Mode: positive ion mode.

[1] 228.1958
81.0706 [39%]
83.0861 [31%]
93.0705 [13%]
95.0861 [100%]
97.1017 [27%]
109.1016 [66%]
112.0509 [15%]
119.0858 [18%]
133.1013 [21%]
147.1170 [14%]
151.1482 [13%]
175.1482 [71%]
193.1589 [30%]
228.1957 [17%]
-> Ion formula C13H26NO2+; adduct and structure open. Class: Fatty Acyls. RT = 671 s.
Peaks: 228.1957 precursor; 193.1589 C13H21O+ (loss of H2O + NH3); 175.1482 C13H19+ (loss of 2 H2O + NH3); 151.1482 C11H19+ (loss of C2H7NO2); 147.1170 C11H15+ (loss of C2H11NO2); 133.1013 C10H13+ (loss of C3H13NO2); 119.0858 C9H11+; 109.1016 C8H13+; 97.1017 C7H13+; 95.0861 C7H11+; 93.0705 C7H9+; 83.0861 C6H11+; 81.0706 C6H9+

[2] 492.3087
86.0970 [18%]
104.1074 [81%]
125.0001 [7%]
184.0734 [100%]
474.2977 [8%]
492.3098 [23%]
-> Fragments are those of a lysophosphatidylcholine. Mass fits LPC 16:2, C24H46NO7P, as [M+H]+. RT = 681 s.
Peaks: 492.3098 precursor; 184.0734 C5H15NO4P+; 125.0001 C2H6O4P+; 104.1074 C5H14NO+; 86.0970 C5H12N+

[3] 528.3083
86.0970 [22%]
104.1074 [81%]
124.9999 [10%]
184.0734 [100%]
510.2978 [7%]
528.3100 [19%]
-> LPC 19:5, C27H46NO7P, [M+H]+; lysophosphatidylcholine by its class-specific fragments. RT = 684 s.
Peaks: 528.3100 precursor; 184.0734 C5H15NO4P+; 124.9999 C2H6O4P+; 104.1074 C5H14NO+; 86.0970 C5H12N+

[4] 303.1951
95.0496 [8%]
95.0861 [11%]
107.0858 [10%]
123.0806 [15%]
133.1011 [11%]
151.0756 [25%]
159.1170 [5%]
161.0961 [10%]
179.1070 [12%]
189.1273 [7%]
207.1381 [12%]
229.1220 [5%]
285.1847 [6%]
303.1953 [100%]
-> Ion formula C19H27O3+; adduct and structure open. RT = 690 s.
Peaks: 303.1953 precursor; 207.1381 C13H19O2+ (loss of C6H8O); 189.1273 C13H17O+; 179.1070 C11H15O2+; 161.0961 C11H13O+; 159.1170 C12H15+; 151.0756 C9H11O2+; 133.1011 C10H13+; 123.0806 C8H11O+; 107.0858 C8H11+; 95.0861 C7H11+; 95.0496 C6H7O+

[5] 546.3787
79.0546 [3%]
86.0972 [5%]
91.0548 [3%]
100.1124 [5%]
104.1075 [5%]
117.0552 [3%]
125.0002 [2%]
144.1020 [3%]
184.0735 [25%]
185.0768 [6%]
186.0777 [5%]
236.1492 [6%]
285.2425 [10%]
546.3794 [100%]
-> LDGTS 22:6, C32H51NO6, [M+H]+; lyso-DGTS or lyso-DGTA betaine lipid by its class-specific fragments. RT = 691 s.
Peaks: 546.3794 precursor; 285.2425 C17H33O3+; 236.1492 C10H22NO5+; 144.1020 C7H14NO2+; 117.0552 C5H9O3+; 100.1124 C6H14N+; 91.0548 C7H7+; 79.0546 C6H7+

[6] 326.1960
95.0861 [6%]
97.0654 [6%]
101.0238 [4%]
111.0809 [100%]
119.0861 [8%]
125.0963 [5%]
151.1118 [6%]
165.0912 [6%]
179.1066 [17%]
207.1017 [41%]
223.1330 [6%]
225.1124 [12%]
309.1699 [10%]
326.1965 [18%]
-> Ion formula probably C17H28NO5+. RT = 702 s.
Peaks: 326.1965 precursor; 309.1699 C17H25O5+ (loss of NH3); 225.1124 C12H17O4+; 223.1330 C13H19O3+; 207.1017 C12H15O3+; 179.1066 C11H15O2+; 165.0912 C10H13O2+; 151.1118 C10H15O+; 125.0963 C8H13O+; 119.0861 C9H11+; 111.0809 C7H11O+; 101.0238 C4H5O3+; 97.0654 C6H9O+; 95.0861 C7H11+

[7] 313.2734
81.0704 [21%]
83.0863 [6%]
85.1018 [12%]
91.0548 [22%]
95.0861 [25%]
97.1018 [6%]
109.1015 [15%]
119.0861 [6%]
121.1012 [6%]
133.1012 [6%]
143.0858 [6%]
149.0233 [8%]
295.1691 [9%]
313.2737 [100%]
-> Ion formula C19H37O3+; adduct and structure open. RT = 706 s.
Peaks: 313.2737 precursor; 133.1012 C10H13+; 121.1012 C9H13+; 119.0861 C9H11+; 109.1015 C8H13+; 97.1018 C7H13+; 95.0861 C7H11+; 91.0548 C7H7+; 85.1018 C6H13+; 83.0863 C6H11+; 81.0704 C6H9+

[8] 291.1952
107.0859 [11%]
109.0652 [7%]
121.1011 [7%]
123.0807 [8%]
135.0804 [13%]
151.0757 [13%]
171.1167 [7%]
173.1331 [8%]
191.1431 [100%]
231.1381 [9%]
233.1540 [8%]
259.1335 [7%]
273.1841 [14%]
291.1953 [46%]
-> Ion formula C18H27O3+; adduct and structure open. RT = 707 s.
Peaks: 291.1953 precursor; 233.1540 C15H21O2+ (loss of C3H6O); 231.1381 C15H19O2+ (loss of C3H8O); 191.1431 C13H19O+; 173.1331 C13H17+; 171.1167 C13H15+; 151.0757 C9H11O2+; 135.0804 C9H11O+; 123.0807 C8H11O+; 121.1011 C9H13+; 109.0652 C7H9O+; 107.0859 C8H11+

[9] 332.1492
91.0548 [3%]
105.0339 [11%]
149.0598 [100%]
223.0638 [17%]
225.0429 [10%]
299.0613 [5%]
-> C18H18O5, seen as [M+NH4]+; assigned to Diethylene glycol dibenzoate, O=C(OCCOCCOC(=O)c1ccccc1)c1ccccc1. Class: Benzene and substituted derivatives. RT = 710 s.
Possible structures for C18H18O5 [M+NH4]+ (probability): Diethylene glycol dibenzoate, O=C(OCCOCCOC(=O)c1ccccc1)c1ccccc1 0.94; something else 0.06
Peaks: 149.0598 C9H9O2+; 105.0339 C7H5O+ benzoyl

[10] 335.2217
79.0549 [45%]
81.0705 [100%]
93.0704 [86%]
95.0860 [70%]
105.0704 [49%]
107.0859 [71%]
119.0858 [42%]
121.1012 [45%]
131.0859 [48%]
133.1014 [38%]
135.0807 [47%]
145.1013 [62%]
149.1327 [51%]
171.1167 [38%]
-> C20H31O4+; most likely C20H30O4 as [M+H]+. No structure assigned. RT = 714 s.
Peaks: 171.1167 C13H15+; 149.1327 C11H17+; 145.1013 C11H13+; 135.0807 C9H11O+; 133.1014 C10H13+; 131.0859 C10H11+; 121.1012 C9H13+; 119.0858 C9H11+; 107.0859 C8H11+; 105.0704 C8H9+; 95.0860 C7H11+; 93.0704 C7H9+; 81.0705 C6H9+; 79.0549 C6H7+

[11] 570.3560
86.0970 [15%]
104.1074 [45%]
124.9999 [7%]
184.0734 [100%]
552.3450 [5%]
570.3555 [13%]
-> LPC 22:5, C30H52NO7P, [M+H]+; lysophosphatidylcholine by its class-specific fragments. Double-bond position and branching are not determined. RT = 718 s.
Peaks: 570.3555 precursor; 552.3450 C30H51NO6P+ (loss of H2O); 184.0734 C5H15NO4P+; 124.9999 C2H6O4P+; 104.1074 C5H14NO+; 86.0970 C5H12N+

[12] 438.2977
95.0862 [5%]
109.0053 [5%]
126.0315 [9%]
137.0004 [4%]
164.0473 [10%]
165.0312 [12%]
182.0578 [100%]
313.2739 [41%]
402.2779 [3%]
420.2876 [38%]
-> C21H45NO6P+; most likely C21H44NO6P as [M+H]+. No structure assigned. RT = 719 s.
Peaks: 420.2876 C21H43NO5P+ (loss of H2O); 313.2739 C19H37O3+; 182.0578 C5H13NO4P+; 165.0312 C5H10O4P+; 164.0473 C5H11NO3P+; 126.0315 C2H9NO3P+; 109.0053 C2H6O3P+; 95.0862 C7H11+

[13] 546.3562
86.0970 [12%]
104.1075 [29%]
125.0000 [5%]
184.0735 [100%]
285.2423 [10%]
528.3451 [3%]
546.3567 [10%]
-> Lipid: LPC 20:3 (C28H52NO7P, [M+H]+). RT = 721 s.
Peaks: 546.3567 precursor; 184.0735 C5H15NO4P+; 125.0000 C2H6O4P+; 104.1075 C5H14NO+; 86.0970 C5H12N+

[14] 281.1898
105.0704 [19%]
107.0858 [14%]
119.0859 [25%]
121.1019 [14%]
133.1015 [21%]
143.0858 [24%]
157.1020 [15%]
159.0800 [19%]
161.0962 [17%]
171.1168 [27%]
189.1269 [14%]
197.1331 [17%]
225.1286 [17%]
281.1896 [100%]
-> Ion formula C20H25O+; adduct and structure open. RT = 722 s.
Peaks: 281.1896 precursor; 225.1286 C16H17O+ (loss of C4H8); 197.1331 C15H17+ (loss of C5H8O); 171.1168 C13H15+; 161.0962 C11H13O+; 157.1020 C12H13+; 143.0858 C11H11+; 133.1015 C10H13+; 121.1019 C9H13+; 119.0859 C9H11+; 107.0858 C8H11+; 105.0704 C8H9+

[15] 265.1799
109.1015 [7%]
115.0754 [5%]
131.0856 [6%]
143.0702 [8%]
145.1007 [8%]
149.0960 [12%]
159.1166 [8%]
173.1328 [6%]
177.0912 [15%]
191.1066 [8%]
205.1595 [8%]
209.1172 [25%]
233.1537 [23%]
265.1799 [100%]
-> Ion formula C16H25O3+; adduct and structure open. RT = 728 s.
Peaks: 265.1799 precursor; 233.1537 C15H21O2+ (loss of CH4O); 209.1172 C12H17O3+ (loss of C4H8); 205.1595 C14H21O+ (loss of C2H4O2); 191.1066 C12H15O2+ (loss of C4H10O); 177.0912 C11H13O2+ (loss of C5H12O); 173.1328 C13H17+ (loss of C3H8O3); 159.1166 C12H15+; 149.0960 C10H13O+; 143.0702 C7H11O3+; 131.0856 C10H11+; 115.0754 C6H11O2+; 109.1015 C8H13+

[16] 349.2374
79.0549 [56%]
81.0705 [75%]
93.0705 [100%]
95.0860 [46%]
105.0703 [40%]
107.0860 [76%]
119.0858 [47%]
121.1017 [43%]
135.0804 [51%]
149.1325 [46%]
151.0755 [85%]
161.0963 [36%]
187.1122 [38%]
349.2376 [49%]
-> C21H33O4+; most likely C21H32O4 as [M+H]+. No structure assigned. RT = 728 s.
Peaks: 349.2376 precursor; 187.1122 C13H15O+; 161.0963 C11H13O+; 151.0755 C9H11O2+; 149.1325 C11H17+; 135.0804 C9H11O+; 121.1017 C9H13+; 119.0858 C9H11+; 107.0860 C8H11+; 105.0703 C8H9+; 95.0860 C7H11+; 93.0705 C7H9+; 81.0705 C6H9+; 79.0549 C6H7+

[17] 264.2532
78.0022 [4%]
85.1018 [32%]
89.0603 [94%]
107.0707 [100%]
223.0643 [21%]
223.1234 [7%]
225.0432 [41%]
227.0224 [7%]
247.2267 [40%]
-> C14H34NO3+; most likely C14H30O3 as [M+NH4]+. No structure assigned. Class: Organooxygen compounds. RT = 732 s.
Possible structures for C14H30O3 [M+NH4]+ (probability): 2-(2-decoxyethoxy)ethanol, CCCCCCCCCCOCCOCCO 0.30; 2-[2-(8-methylnonoxy)ethoxy]ethanol, CC(C)CCCCCCCOCCOCCO 0.07; something else 0.63
Peaks: 107.0707 C4H11O3+; 85.1018 C6H13+

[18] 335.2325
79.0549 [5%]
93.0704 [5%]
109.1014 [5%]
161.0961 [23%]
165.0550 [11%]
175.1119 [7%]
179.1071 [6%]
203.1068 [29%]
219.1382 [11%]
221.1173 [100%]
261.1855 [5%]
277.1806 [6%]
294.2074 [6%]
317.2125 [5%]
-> Ion formula C19H31N2O3+; adduct and structure open. Another ion of the same compound would help confirm this. RT = 734 s.
Peaks: 294.2074 C17H28NO3+ (loss of C2H3N); 277.1806 C17H25O3+ (loss of C2H6N2); 261.1855 C17H25O2+ (loss of C2H6N2O); 221.1173 C13H17O3+; 219.1382 C14H19O2+; 203.1068 C13H15O2+; 179.1071 C11H15O2+; 175.1119 C12H15O+; 165.0550 C9H9O3+; 161.0961 C11H13O+; 109.1014 C8H13+; 93.0704 C7H9+; 79.0549 C6H7+

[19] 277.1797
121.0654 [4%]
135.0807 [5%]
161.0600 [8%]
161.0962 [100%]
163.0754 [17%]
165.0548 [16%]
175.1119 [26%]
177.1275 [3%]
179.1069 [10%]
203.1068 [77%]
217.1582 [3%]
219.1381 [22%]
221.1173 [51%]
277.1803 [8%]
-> Ion formula C17H25O3+; adduct and structure open. RT = 734 s.
Peaks: 277.1803 precursor; 221.1173 C13H17O3+ (loss of C4H8); 219.1381 C14H19O2+ (loss of C3H6O); 203.1068 C13H15O2+ (loss of C4H10O); 179.1069 C11H15O2+ (loss of C6H10O); 175.1119 C12H15O+; 165.0548 C9H9O3+; 163.0754 C10H11O2+; 161.0962 C11H13O+; 161.0600 C10H9O2+; 135.0807 C9H11O+

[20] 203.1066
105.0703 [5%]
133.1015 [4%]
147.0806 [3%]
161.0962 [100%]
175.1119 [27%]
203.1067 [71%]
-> Ion formula C13H15O2+; adduct and structure open. RT = 734 s.
Peaks: 203.1067 precursor; 175.1119 C12H15O+ (loss of CO); 161.0962 C11H13O+ (loss of C2H2O); 105.0703 C8H9+ (loss of C5H6O2)

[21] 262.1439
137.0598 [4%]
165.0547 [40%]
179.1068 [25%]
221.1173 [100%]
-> Ion formula C15H20NO3+; adduct and structure open. RT = 735 s.
Peaks: 221.1173 C13H17O3+ (loss of C2H3N); 179.1068 C11H15O2+ (loss of C4H5NO); 165.0547 C9H9O3+ (loss of C6H11N)

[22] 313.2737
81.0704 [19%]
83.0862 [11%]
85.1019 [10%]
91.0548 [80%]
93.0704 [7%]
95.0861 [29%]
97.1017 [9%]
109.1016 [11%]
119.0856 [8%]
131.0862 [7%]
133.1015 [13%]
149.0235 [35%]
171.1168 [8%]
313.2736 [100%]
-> Ion formula C19H37O3+; adduct and structure open. RT = 736 s.
Peaks: 313.2736 precursor; 133.1015 C10H13+; 131.0862 C10H11+; 119.0856 C9H11+; 109.1016 C8H13+; 97.1017 C7H13+; 95.0861 C7H11+; 93.0704 C7H9+; 91.0548 C7H7+; 85.1019 C6H13+; 83.0862 C6H11+; 81.0704 C6H9+

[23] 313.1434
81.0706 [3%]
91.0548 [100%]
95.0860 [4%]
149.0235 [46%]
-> Ion formula C19H21O4+; adduct and structure open. Class: Benzene and substituted derivatives. RT = 744 s.
Peaks: 149.0235 C8H5O3+; 91.0548 C7H7+

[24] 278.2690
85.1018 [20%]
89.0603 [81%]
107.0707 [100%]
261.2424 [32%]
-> C15H36NO3+; most likely C15H32O3 as [M+NH4]+. No structure assigned. Class: Organooxygen compounds. RT = 750 s.
Possible structures for C15H32O3 [M+NH4]+ (probability): 2-(2-undecoxyethoxy)ethanol, CCCCCCCCCCCOCCOCCO 0.40; 2-[2-(9-methyldecoxy)ethoxy]ethanol, CC(C)CCCCCCCCOCCOCCO 0.05; something else 0.55
Peaks: 107.0707 C4H11O3+; 85.1018 C6H13+

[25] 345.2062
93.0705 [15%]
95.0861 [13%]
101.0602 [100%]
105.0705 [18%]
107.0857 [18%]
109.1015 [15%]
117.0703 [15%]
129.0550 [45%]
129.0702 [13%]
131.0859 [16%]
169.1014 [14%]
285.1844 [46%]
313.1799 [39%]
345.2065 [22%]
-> Ion formula C21H29O4+; adduct and structure open. RT = 753 s.
Peaks: 345.2065 precursor; 169.1014 C13H13+; 131.0859 C10H11+; 129.0702 C10H9+; 129.0550 C6H9O3+; 117.0703 C9H9+; 109.1015 C8H13+; 107.0857 C8H11+; 105.0705 C8H9+; 101.0602 C5H9O2+; 95.0861 C7H11+; 93.0705 C7H9+

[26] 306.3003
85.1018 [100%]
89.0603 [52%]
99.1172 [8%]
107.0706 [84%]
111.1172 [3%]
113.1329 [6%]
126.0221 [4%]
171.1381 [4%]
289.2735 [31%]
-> C17H40NO3+; most likely C17H36O3 as [M+NH4]+. No structure assigned. Class: Organooxygen compounds. RT = 762 s.
Possible structures for C17H36O3 [M+NH4]+ (probability): 2-(2-tridecoxyethoxy)ethanol, CCCCCCCCCCCCCOCCOCCO 0.16; 2-[2-(11-methyldodecoxy)ethoxy]ethanol, CC(C)CCCCCCCCCCOCCOCCO 0.08; CCC(C)CCCCCCCCCOCCOCCO (in silico) 0.03; something else 0.73
Peaks: 113.1329 C8H17+; 107.0706 C4H11O3+; 99.1172 C7H15+; 85.1018 C6H13+

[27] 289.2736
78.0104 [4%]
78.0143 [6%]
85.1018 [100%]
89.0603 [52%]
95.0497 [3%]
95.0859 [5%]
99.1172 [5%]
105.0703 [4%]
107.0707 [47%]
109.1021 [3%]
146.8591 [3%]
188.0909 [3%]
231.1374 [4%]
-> C17H37O3+; most likely C17H36O3 as [M+H]+. No structure assigned. RT = 764 s.
Peaks: 107.0707 C4H11O3+; 99.1172 C7H15+; 95.0859 C7H11+; 85.1018 C6H13+

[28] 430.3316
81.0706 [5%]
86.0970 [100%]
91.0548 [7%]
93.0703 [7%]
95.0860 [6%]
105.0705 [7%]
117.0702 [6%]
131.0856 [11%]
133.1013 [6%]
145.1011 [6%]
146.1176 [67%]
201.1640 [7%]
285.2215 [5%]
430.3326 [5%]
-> C27H44NO3+; most likely C27H43NO3 as [M+H]+. No structure assigned. RT = 788 s.
Possible structures for C27H43NO3 [M+H]+ (probability): CCC=CCC=CCC=CCC=CCC=CCCCC(=O)NC(CC(C)C)C(=O)OC 0.44; something else 0.56
Peaks: 430.3326 precursor; 285.2215 C20H29O+; 201.1640 C15H21+; 146.1176 C7H16NO2+; 145.1011 C11H13+; 133.1013 C10H13+; 131.0856 C10H11+; 117.0702 C9H9+; 105.0705 C8H9+; 95.0860 C7H11+; 93.0703 C7H9+; 91.0548 C7H7+; 86.0970 C5H12N+; 81.0706 C6H9+

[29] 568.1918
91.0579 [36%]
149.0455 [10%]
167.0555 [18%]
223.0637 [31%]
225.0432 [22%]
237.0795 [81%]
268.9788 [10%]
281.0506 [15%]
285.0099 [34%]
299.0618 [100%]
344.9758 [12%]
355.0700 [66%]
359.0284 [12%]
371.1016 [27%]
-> Unassigned. RT = 820 s

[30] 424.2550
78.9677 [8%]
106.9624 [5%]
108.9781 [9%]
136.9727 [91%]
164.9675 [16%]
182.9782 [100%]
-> C20H42NO4S2+; most likely C20H38O4S2 as [M+NH4]+. No structure assigned. RT = 822 s.
Possible structures for C20H38O4S2 [M+NH4]+ (probability): CCCCC(CC)COC(=O)CSSCC(=O)OCC(CC)CCCC 0.21; CC(C)CCCCCOC(=O)CSSCC(=O)OCCCCCC(C)C 0.07; octyl 2-[(2-octoxy-2-oxoethyl)disulfanyl]acetate, CCCCCCCCOC(=O)CSSCC(=O)OCCCCCCCC 0.04; CCCCCC(CC)OC(=O)CSSCC(=O)OC(CC)CCCCC 0.04; something else 0.64
Peaks: 182.9782 C4H7O4S2+; 164.9675 C4H5O3S2+; 136.9727 C3H5O2S2+; 108.9781 C2H5OS2+; 106.9624 C2H3OS2+; 78.9677 CH3S2+

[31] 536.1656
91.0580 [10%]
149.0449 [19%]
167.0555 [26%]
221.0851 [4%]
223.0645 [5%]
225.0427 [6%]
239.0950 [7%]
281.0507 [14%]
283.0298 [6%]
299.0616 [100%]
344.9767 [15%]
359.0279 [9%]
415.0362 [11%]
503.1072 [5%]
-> Unassigned. RT = 822 s

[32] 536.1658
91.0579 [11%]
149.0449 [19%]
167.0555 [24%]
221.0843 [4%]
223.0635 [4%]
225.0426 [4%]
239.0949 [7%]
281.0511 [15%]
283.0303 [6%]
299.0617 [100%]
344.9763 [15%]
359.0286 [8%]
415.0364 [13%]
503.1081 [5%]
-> Unknown. RT = 875 s

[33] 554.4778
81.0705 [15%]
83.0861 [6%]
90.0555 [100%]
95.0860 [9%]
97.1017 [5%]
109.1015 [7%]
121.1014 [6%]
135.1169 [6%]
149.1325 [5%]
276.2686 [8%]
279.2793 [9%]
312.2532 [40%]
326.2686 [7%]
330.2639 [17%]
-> C33H64NO5+; most likely C33H63NO5 as [M+H]+. No structure assigned. Class: Carboxylic acids and derivatives. RT = 911 s.
Possible structures for C33H63NO5 [M+H]+ (probability): COC(=O)CNC(=O)CC(CCCCCCCCCC(C)C)OC(=O)CCCCCCCCCCCC(C)C (in silico) 0.21; something else 0.79
Peaks: 149.1325 C11H17+; 135.1169 C10H15+; 121.1014 C9H13+; 109.1015 C8H13+; 97.1017 C7H13+; 95.0860 C7H11+; 90.0555 C3H8NO2+; 83.0861 C6H11+; 81.0705 C6H9+

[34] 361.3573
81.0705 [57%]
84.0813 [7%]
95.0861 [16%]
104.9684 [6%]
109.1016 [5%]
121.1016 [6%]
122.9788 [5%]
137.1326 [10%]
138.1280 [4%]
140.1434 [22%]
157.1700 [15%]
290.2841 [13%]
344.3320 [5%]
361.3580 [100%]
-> C24H45N2+; most likely C24H44N2 as [M+H]+. No structure assigned. RT = 911 s.
Possible structures for C24H44N2 [M+H]+ (probability): CC(C)=CCCC(C)=CCCC(C)=CCN(CC=C(C)C)CCCCN (in silico) 0.21; something else 0.79
Peaks: 361.3580 precursor; 344.3320 C24H42N+ (loss of NH3); 157.1700 C9H21N2+; 140.1434 C9H18N+; 138.1280 C9H16N+; 137.1326 C10H17+; 121.1016 C9H13+; 109.1016 C8H13+; 95.0861 C7H11+; 84.0813 C5H10N+; 81.0705 C6H9+

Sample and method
Source given for the study: environmental samples
MS platform: Q Exactive
Preparation in this study: Solid-phase extracted (PPL) seawater DOM; native spray infusion with or without metal mix (Fe) addition; Q Exactive.
Study design: Surface seawater dissolved organic matter extracts from the California Current Ecosystem were analysed by native electrospray mass spectrometry. Extracts were measured with and without addition of a metal mix to study metal-binding functional metabolomics.
Run details: method: native electrospray, Q Exactive; material: surface seawater DOM (PPL extract); treatment: no metal added; setting: California Current Ecosystem surface seawater
Data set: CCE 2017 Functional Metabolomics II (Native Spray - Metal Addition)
